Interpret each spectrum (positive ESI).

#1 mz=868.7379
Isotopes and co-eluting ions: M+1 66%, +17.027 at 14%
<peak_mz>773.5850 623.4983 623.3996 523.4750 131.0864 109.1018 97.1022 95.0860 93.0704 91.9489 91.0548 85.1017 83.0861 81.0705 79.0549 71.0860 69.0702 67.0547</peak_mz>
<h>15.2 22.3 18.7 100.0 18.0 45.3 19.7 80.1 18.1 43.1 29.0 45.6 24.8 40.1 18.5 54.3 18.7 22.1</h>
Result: Peaks explained: 523.4750 C33H63O4+, 95.0860 C7H11+, 85.1017 C6H13+, 71.0860 C5H11+. Ion C55H98NO6+, likely [M+NH4]+ of C55H94O6; structure open. Estimated probability 0.93. Eluted at 20.0 min. Collision energy 27.5.

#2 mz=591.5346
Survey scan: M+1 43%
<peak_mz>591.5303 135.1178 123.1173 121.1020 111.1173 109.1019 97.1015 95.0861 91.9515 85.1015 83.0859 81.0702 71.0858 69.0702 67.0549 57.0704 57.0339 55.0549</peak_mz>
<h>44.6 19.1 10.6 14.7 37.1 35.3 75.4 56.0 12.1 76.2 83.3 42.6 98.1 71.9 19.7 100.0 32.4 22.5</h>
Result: Composition C38H71O4+; not identified further. Class: Glycerolipids. Estimated probability 1.00. Eluted at 21.3 min. Collision energy 27.5.

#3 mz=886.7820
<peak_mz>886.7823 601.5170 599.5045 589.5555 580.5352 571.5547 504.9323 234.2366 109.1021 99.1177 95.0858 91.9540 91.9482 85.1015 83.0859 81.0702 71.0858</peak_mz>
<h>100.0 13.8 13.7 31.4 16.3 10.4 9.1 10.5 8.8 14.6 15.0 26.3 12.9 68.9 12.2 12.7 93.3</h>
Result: Composition C54H105NNaO6+; not identified further. This ion alone may not settle the call. Estimated probability 0.94. Eluted at 21.4 min. Collision energy 27.5.

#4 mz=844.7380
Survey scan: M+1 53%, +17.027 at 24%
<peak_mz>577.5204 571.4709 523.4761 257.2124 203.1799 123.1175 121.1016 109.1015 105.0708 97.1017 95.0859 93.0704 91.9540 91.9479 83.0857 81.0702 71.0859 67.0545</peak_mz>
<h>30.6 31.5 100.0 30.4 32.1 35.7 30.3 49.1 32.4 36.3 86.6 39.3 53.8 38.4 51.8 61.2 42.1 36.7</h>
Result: Fragments: 523.4761 C33H63O4+, 95.0859 C7H11+, 81.0702 C6H9+. Ion C53H98NO6+, likely [M+NH4]+ of C53H94O6; structure open. Estimated probability 0.95. Eluted at 20.3 min. Collision energy 27.5.

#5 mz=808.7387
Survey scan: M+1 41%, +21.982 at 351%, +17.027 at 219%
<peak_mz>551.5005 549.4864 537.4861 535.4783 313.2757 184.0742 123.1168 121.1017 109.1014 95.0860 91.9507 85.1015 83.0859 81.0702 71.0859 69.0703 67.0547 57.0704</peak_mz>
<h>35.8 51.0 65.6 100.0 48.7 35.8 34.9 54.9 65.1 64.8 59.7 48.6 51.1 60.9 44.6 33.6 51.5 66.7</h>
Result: Level 3: TG 47:1 | C50H94O6 | [M+NH4]+. Eluted at 20.7 min. Collision energy 27.5.

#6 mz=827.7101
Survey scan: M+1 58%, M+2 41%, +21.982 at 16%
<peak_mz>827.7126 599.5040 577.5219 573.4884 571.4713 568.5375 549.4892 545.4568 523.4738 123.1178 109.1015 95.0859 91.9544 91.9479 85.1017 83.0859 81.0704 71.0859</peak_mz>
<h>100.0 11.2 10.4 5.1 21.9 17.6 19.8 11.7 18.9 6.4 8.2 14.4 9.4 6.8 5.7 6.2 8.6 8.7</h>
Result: Fragment formulas: 599.5040 C37H68NaO4+, 571.4713 C35H64NaO4+, 95.0859 C7H11+, 71.0859 C5H11+. Ion C51H96NaO6+, likely [M+Na]+ of C51H96O6; structure open. Estimated probability 0.91. Eluted at 20.8 min. Collision energy 27.5.

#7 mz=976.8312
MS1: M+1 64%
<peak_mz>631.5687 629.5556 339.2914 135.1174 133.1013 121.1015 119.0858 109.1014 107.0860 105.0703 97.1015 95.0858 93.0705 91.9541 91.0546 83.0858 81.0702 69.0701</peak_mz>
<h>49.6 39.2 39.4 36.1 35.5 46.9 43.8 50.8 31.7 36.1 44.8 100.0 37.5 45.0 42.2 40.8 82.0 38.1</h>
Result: Assigned ions: 631.5687 C41H75O4+, 109.1014 C8H13+, 95.0858 C7H11+, 81.0702 C6H9+. Composition C63H110NO6+; not identified further. Estimated probability 1.00. Eluted at 20.9 min. Collision energy 27.5.

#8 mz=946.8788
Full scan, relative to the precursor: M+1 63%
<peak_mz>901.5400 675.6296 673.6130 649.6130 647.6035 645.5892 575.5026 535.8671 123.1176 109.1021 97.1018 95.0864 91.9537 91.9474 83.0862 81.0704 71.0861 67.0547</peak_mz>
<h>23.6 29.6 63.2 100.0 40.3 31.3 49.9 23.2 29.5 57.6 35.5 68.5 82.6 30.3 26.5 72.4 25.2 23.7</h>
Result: Composition C60H116NO6+; not identified further. Estimated probability 0.99. Eluted at 21.9 min. Collision energy 27.5.

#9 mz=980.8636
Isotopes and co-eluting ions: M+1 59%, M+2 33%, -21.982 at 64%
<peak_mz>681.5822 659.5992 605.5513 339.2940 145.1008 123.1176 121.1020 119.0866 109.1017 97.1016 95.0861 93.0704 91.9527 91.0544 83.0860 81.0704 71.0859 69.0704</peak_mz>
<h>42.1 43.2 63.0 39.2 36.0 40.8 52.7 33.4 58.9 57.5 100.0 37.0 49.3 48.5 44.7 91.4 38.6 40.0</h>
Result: Composition C63H114NO6+; not identified further. Class: Glycerolipids. Estimated probability 0.93. Eluted at 21.4 min. Collision energy 27.5.

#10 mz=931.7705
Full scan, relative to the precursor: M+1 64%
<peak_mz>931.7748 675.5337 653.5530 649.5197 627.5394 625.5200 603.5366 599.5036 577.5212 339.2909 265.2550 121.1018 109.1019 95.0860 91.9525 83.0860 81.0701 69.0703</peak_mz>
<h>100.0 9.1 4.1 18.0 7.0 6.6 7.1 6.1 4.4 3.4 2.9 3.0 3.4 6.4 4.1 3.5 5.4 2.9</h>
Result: Fragments: 675.5337 C43H72NaO4+, 627.5394 C41H71O4+. Ion C59H104NaO6+, likely [M+Na]+ of C59H104O6; structure open. Class: Glycerolipids. Estimated probability 0.94. Eluted at 20.9 min. Collision energy 27.5.

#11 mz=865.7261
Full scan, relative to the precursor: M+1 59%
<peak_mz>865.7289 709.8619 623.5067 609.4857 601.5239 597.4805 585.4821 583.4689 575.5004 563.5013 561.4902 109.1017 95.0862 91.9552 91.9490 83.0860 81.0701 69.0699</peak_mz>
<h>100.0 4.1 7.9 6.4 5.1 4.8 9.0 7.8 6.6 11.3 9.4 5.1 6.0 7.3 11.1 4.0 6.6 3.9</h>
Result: Ion C54H98NaO6+, likely [M+Na]+ of C54H98O6; structure open. Estimated probability 0.92. Eluted at 20.6 min. Collision energy 27.5.

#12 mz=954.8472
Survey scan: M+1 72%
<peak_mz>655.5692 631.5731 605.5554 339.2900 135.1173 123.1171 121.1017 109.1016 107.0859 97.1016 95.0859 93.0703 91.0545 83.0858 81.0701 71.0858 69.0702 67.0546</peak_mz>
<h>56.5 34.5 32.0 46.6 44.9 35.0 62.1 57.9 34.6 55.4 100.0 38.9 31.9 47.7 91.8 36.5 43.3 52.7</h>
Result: Composition C61H112NO6+; not identified further. Estimated probability 0.99. Eluted at 21.3 min. Collision energy 27.5.

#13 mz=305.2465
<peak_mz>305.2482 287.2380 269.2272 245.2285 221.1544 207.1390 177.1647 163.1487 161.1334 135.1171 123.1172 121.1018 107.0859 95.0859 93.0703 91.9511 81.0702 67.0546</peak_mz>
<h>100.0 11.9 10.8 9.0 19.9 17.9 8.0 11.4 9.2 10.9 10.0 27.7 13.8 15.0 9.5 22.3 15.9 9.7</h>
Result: Composition C20H33O2+; not identified further. Estimated probability 1.00. Eluted at 21.5 min. Collision energy 27.5.

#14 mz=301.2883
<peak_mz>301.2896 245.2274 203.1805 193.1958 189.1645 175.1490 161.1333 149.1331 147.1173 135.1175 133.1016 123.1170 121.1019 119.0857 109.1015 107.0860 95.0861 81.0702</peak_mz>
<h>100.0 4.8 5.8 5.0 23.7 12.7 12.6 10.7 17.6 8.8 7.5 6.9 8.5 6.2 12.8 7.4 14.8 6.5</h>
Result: Composition C22H37+; not identified further. Estimated probability 0.97. Eluted at 21.6 min. Collision energy 27.5.

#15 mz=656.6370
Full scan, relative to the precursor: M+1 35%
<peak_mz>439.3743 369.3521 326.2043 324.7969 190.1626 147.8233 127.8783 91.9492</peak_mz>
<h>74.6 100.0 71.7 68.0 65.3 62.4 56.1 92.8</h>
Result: [M+NH4]+ of CE 17:0, C44H78O2 (rule-based lipid annotation). The spectrum gives chain length, not branching or attachment site. Eluted at 22.1 min. Collision energy 27.5.

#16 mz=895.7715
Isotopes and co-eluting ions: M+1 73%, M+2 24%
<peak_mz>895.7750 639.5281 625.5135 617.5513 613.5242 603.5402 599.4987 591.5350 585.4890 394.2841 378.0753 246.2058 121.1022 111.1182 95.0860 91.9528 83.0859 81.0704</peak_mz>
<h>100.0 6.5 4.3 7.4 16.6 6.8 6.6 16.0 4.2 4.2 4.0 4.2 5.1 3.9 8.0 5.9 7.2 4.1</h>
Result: Ion formula probably C56H104NaO6+. Eluted at 21.3 min. Collision energy 27.5.

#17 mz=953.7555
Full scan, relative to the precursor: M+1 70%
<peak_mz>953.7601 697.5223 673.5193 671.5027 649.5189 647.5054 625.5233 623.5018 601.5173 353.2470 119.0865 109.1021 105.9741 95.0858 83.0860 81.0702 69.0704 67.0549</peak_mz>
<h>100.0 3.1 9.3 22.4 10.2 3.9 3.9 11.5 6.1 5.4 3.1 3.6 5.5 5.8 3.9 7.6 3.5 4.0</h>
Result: Main product ions: 109.1021 C8H13+, 95.0858 C7H11+, 83.0860 C6H11+, 81.0702 C6H9+, 69.0704 C5H9+, 67.0549 C5H7+. Ion C61H102NaO6+, likely [M+Na]+ of C61H102O6; structure open. Estimated probability 0.92. Eluted at 20.4 min. Collision energy 27.5.

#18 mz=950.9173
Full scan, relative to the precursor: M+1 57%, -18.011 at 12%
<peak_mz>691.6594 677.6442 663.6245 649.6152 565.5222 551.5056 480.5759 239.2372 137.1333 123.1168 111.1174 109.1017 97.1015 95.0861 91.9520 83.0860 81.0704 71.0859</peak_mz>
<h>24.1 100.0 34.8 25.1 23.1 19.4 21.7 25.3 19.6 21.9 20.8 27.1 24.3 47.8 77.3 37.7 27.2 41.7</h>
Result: Ion formula probably C60H120NO6+. Eluted at 22.4 min. Collision energy 27.5.

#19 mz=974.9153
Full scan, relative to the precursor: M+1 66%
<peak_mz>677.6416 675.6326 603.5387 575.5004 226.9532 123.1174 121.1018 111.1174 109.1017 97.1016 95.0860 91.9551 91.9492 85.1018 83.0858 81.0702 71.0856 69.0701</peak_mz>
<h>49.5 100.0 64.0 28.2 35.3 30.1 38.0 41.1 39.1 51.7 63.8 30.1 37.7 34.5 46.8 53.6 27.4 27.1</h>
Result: Assigned ions: 675.6326 C44H83O4+, 603.5387 C39H71O4+, 97.1016 C7H13+, 95.0860 C7H11+, 83.0858 C6H11+, 81.0702 C6H9+. Composition C62H120NO6+; not identified further. Class: Glycerolipids. Estimated probability 0.99. Eluted at 22.1 min. Collision energy 27.5.

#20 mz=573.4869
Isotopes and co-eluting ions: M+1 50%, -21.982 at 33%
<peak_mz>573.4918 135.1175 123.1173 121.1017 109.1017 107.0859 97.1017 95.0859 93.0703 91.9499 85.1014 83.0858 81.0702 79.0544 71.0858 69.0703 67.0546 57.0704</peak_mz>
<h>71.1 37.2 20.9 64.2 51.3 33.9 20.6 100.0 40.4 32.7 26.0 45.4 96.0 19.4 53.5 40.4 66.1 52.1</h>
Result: Composition C35H66NaO4+; not identified further. This ion alone may not settle the call. Estimated probability 0.96. Eluted at 20.5 min. Collision energy 27.5.

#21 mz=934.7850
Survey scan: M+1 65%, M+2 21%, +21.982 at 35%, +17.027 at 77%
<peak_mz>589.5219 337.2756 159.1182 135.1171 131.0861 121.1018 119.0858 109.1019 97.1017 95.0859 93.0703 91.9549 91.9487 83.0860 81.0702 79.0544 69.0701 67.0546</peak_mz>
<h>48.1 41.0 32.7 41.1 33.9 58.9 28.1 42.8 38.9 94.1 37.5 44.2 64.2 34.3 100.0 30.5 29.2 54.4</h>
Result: Main product ions: 589.5219 C38H69O4+, 121.1018 C9H13+, 109.1019 C8H13+, 95.0859 C7H11+, 81.0702 C6H9+, 67.0546 C5H7+. Composition C60H104NO6+; not identified further. Estimated probability 0.94. Eluted at 20.2 min. Collision energy 27.5.

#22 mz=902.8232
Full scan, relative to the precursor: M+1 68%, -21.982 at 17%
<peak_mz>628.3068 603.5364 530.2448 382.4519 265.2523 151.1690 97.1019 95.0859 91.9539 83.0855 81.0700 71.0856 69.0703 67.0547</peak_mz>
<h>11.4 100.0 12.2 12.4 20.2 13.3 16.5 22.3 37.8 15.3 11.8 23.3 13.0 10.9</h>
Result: Fragment formulas: 603.5364 C39H71O4+, 265.2523 C18H33O+, 97.1019 C7H13+, 95.0859 C7H11+, 83.0855 C6H11+, 71.0856 C5H11+. Ion C57H108NO6+, likely [M+NH4]+ of C57H104O6; structure open. Class: Glycerolipids. Estimated probability 0.96. Eluted at 22.1 min. Collision energy 27.5.

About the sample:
Mass spectrometer: Thermo Q Exactive Orbitrap
Run type: pooled QC
Sample: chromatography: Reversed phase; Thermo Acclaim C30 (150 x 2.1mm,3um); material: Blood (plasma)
Data set: Diet modulates the protective effects of dimethyl fumarate mediated by the immunometabolic neutrophil receptor HCA2 - Lipidomics
Repository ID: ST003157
